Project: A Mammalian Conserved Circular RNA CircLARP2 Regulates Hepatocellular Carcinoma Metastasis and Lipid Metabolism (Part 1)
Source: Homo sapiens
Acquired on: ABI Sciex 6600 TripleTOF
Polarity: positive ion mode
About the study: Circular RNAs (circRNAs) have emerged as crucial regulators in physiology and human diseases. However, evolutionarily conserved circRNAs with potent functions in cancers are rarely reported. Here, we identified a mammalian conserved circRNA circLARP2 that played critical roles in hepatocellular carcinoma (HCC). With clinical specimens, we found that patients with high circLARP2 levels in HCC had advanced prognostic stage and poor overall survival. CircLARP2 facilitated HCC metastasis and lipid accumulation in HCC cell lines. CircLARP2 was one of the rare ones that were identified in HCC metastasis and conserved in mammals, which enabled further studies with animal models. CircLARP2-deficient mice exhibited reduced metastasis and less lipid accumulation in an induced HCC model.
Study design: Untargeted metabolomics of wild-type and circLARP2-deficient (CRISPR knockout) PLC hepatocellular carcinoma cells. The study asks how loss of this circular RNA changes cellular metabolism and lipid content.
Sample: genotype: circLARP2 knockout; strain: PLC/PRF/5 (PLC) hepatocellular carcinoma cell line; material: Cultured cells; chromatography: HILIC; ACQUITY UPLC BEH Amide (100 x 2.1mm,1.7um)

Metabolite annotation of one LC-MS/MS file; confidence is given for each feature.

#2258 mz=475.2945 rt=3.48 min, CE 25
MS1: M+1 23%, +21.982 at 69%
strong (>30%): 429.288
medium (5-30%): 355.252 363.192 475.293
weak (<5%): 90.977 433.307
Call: Not annotated.

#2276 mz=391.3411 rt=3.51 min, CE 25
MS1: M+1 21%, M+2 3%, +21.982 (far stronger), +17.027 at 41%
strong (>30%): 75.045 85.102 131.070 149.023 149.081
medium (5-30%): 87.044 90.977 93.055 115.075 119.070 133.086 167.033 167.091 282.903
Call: Ion C22H47O5+, likely [M+H]+ of C22H46O5; structure open. Confidence 0.99.
Assigned peaks: 75.045 C3H7O2+; 85.102 C6H13+; 87.044 C4H7O2+; 93.055 C3H9O3+; 115.075 C6H11O2+; 119.070 C5H11O3+; 131.070 C6H11O3+; 149.081 C6H13O4+; 167.091 C6H15O5+
Possible structures for C22H46O5 [M+H]+ (probability): CC(C)CCCC(C)CCCC(C)CCCOCC(O)COCC(O)CO 24%; 3-(3-hexadecoxy-2-hydroxypropoxy)propane-1,2-diol, CCCCCCCCCCCCCCCCOCC(O)COCC(O)CO 21%; 3-(2-hexadecoxy-3-hydroxypropoxy)propane-1,2-diol, CCCCCCCCCCCCCCCCOC(CO)COCC(O)CO 4%; something else 51%

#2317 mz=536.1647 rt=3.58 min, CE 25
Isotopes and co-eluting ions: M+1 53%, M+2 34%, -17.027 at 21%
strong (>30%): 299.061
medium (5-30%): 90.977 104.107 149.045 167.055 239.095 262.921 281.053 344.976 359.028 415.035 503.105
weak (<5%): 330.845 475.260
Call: No confident match or formula.

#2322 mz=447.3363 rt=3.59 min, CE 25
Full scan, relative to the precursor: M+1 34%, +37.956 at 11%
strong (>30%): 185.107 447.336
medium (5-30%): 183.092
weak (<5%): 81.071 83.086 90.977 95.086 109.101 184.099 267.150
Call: Ion C30H43N2O+, likely [M+H]+ of C30H42N2O; structure open. Likely class: Benzene and substituted derivatives. Confidence 0.94.
Assigned peaks: 81.071 C6H9+; 95.086 C7H11+; 109.101 C8H13+; 183.092 C12H11N2+; 185.107 C12H13N2+; 447.336 C30H43N2O+ precursor

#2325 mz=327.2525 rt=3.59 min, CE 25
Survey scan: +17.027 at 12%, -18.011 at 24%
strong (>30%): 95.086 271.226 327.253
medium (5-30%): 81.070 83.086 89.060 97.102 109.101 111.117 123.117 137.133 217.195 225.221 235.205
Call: Ion formula C19H35O4+; adduct and structure open. Confidence 0.99.
Assigned peaks: 81.070 C6H9+; 83.086 C6H11+; 95.086 C7H11+; 97.102 C7H13+; 109.101 C8H13+; 111.117 C8H15+; 123.117 C9H15+; 137.133 C10H17+; 217.195 C16H25+; 225.221 C15H29O+; 271.226 C16H31O3+ loss of C3H4O; 327.253 C19H35O4+ precursor

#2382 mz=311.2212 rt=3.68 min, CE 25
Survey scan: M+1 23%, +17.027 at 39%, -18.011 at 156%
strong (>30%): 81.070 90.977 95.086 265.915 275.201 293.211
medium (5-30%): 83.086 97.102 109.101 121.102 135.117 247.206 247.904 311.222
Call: Ion formula C18H31O4+; adduct and structure open. Confidence 0.98.
Assigned peaks: 81.070 C6H9+; 83.086 C6H11+; 95.086 C7H11+; 97.102 C7H13+; 109.101 C8H13+; 121.102 C9H13+; 135.117 C10H15+; 247.206 C17H27O+ loss of CH2O2 + H2O; 275.201 C18H27O2+ loss of 2 H2O; 293.211 C18H29O3+ loss of H2O; 311.222 C18H31O4+ precursor

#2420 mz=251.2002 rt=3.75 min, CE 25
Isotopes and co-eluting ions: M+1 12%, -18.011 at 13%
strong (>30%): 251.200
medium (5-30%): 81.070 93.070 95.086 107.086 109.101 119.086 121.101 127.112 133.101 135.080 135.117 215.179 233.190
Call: Ion formula C16H27O2+; adduct and structure open. Confidence 1.00.
Assigned peaks: 81.070 C6H9+; 93.070 C7H9+; 95.086 C7H11+; 107.086 C8H11+; 109.101 C8H13+; 119.086 C9H11+; 121.101 C9H13+; 127.112 C8H15O+; 133.101 C10H13+; 135.080 C9H11O+; 135.117 C10H15+; 215.179 C16H23+ loss of 2 H2O; 233.190 C16H25O+ loss of H2O; 251.200 C16H27O2+ precursor

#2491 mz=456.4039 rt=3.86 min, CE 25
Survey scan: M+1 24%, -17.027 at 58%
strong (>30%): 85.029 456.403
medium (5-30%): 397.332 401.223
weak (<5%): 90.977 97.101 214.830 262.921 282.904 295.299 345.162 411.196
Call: acylcarnitine; CAR 20:0; C27H53NO4; [M+H]+.
Assigned peaks: 85.029 C4H5O2+; 397.332 C24H45O4+ loss of C3H9N; 456.403 C27H54NO4+ precursor

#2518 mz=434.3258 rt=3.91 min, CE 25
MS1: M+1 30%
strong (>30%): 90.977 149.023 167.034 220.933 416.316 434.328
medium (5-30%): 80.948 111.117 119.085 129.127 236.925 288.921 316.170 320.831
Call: Ion formula C26H44NO4+; adduct and structure open. Confidence 0.90.
Assigned peaks: 111.117 C8H15+; 119.085 C9H11+; 129.127 C8H17O+; 149.023 C8H5O3+; 167.034 C8H7O4+; 416.316 C26H42NO3+ loss of H2O; 434.328 C26H44NO4+ precursor

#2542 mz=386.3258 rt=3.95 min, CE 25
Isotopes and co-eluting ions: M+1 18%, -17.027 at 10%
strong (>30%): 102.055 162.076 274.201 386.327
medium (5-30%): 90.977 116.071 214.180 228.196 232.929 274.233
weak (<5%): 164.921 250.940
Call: Ion formula probably C22H44NO4+. Confidence 0.87.
Assigned peaks: 102.055 C4H8NO2+; 116.071 C5H10NO2+; 162.076 C6H12NO4+; 214.180 C12H24NO2+; 228.196 C13H26NO2+; 274.201 C14H28NO4+; 386.327 C22H44NO4+ precursor

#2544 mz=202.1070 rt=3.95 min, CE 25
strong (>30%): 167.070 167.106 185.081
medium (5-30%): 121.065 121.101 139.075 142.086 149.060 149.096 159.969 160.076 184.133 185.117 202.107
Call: Ion formula C9H16NO4+; adduct and structure open. Confidence 0.99.
Assigned peaks: 121.065 C8H9O+ loss of CH7NO3; 139.075 C8H11O2+ loss of CH5NO2; 149.060 C9H9O2+ loss of 2 H2O + NH3; 167.070 C9H11O3+ loss of H2O + NH3; 185.081 C9H13O4+ loss of NH3; 202.107 C9H16NO4+ precursor

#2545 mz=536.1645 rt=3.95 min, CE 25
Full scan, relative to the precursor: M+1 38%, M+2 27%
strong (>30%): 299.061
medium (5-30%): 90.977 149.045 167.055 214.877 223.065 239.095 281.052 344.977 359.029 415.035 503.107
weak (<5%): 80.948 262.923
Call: Unassigned.

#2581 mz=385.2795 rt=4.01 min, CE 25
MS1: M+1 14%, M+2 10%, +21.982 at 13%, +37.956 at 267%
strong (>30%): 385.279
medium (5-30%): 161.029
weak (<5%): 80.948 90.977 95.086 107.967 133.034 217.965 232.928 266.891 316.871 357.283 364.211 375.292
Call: No confident match or formula.

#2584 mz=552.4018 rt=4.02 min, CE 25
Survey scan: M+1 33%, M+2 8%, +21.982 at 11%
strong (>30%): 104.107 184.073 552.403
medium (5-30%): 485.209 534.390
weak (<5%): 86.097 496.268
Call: Level 3: LPC 20:0 | C28H58NO7P | [M+H]+. Branching and the place of the chain on the backbone are not determined.
Assigned peaks: 86.097 C5H12N+; 104.107 C5H14NO+; 184.073 C5H15NO4P+; 552.403 C28H59NO7P+ precursor

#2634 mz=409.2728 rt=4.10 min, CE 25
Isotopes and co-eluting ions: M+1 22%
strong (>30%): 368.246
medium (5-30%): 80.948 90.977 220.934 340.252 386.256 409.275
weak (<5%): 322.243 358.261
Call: Not annotated.

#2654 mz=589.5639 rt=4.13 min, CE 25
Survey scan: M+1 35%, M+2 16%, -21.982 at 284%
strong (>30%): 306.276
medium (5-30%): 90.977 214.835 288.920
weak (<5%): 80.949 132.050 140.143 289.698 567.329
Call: Ion formula C36H74N2NaO2+; adduct and structure open. Another ion of the same compound would help confirm this. Confidence 0.96.
Assigned peaks: 306.276 C18H37NNaO+

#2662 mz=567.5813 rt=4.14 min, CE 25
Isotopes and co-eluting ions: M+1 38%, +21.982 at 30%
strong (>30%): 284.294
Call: Ion formula C36H75N2O2+; adduct and structure open. Confidence 0.93.
Assigned peaks: 284.294 C18H38NO+

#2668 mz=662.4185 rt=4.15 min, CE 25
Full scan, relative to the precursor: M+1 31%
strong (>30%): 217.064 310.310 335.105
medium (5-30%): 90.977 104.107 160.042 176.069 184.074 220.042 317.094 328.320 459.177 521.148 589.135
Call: Not annotated.

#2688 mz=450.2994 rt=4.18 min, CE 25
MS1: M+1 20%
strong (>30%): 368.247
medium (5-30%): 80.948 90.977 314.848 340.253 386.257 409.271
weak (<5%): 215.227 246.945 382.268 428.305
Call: Unassigned.

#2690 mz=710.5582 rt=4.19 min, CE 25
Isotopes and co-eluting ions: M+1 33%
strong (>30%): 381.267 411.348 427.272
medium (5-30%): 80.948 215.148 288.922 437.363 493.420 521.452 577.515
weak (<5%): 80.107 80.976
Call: No annotation.

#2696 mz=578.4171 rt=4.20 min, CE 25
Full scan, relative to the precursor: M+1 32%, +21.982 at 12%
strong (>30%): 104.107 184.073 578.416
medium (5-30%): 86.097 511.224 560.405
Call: Lipid: LPC 22:1 (C30H60NO7P, [M+H]+).
Assigned peaks: 86.097 C5H12N+; 104.107 C5H14NO+; 184.073 C5H15NO4P+; 578.416 C30H61NO7P+ precursor

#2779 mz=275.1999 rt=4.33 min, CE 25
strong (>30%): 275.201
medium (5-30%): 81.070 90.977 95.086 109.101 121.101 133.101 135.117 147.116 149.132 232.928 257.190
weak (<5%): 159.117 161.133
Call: Ion formula C18H27O2+; adduct and structure open. Confidence 1.00.
Assigned peaks: 81.070 C6H9+; 95.086 C7H11+; 109.101 C8H13+; 121.101 C9H13+; 133.101 C10H13+; 135.117 C10H15+; 147.116 C11H15+; 149.132 C11H17+; 159.117 C12H15+; 161.133 C12H17+; 257.190 C18H25O+ loss of H2O; 275.201 C18H27O2+ precursor

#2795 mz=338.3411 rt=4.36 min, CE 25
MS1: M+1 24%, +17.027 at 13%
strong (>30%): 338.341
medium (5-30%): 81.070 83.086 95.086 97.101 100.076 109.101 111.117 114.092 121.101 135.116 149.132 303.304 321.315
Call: Ion C22H44NO+, likely [M+H]+ of C22H43NO; structure open. Confidence 0.97.
Assigned peaks: 81.070 C6H9+; 83.086 C6H11+; 95.086 C7H11+; 97.101 C7H13+; 100.076 C5H10NO+; 109.101 C8H13+; 111.117 C8H15+; 114.092 C6H12NO+; 121.101 C9H13+; 135.116 C10H15+; 149.132 C11H17+; 303.304 C22H39+ loss of H2O + NH3; 321.315 C22H41O+ loss of NH3; 338.341 C22H44NO+ precursor

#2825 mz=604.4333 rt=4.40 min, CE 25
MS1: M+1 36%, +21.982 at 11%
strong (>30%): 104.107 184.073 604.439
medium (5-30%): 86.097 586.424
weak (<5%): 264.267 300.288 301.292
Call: [M+H]+ of LPC 24:2, C32H62NO7P (rule-based lipid annotation).
Assigned peaks: 86.097 C5H12N+; 104.107 C5H14NO+; 184.073 C5H15NO4P+; 586.424 C32H61NO6P+ loss of H2O; 604.439 C32H63NO7P+ precursor

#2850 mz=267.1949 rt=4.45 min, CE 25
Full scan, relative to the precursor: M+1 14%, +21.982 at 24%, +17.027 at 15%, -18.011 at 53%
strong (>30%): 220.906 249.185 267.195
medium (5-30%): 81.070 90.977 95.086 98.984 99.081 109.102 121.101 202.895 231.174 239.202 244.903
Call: Ion formula C16H27O3+; adduct and structure open. Confidence 0.94.
Assigned peaks: 81.070 C6H9+; 95.086 C7H11+; 99.081 C6H11O+; 109.102 C8H13+; 121.101 C9H13+; 231.174 C16H23O+ loss of 2 H2O; 249.185 C16H25O2+ loss of H2O; 267.195 C16H27O3+ precursor

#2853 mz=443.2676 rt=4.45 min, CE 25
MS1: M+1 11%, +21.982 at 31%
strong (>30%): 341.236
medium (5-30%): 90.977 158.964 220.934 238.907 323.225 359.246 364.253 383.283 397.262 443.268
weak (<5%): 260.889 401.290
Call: No confident match or formula.

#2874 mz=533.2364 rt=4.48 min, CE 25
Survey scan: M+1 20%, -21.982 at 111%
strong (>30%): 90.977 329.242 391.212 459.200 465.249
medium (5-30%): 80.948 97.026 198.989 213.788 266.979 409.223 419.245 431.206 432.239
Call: No confident match or formula.

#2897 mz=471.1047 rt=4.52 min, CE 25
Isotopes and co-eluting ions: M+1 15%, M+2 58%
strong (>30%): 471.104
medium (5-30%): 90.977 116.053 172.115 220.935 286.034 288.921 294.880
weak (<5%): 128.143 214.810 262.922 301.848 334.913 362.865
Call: Unassigned.

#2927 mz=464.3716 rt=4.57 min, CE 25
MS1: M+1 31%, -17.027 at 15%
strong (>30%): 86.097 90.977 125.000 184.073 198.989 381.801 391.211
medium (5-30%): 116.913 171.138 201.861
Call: Unknown.

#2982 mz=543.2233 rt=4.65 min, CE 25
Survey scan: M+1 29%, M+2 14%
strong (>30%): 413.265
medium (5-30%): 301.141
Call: Unknown.
